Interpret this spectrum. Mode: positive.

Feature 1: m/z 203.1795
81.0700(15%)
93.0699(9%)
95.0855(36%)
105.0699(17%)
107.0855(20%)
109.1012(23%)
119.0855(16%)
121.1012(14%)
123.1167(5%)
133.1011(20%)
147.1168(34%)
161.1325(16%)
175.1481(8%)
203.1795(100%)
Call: The ion is C15H23+. Confidence 1.00. Retention 277 s.

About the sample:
Source given for the study: environmental samples
Instrument: Q Exactive
Method: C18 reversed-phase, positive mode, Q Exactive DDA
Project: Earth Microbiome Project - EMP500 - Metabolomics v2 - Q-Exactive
Keywords: Earth Microbiome Project, Sequencing, Soil, Sediment, Animal, Water
Accession: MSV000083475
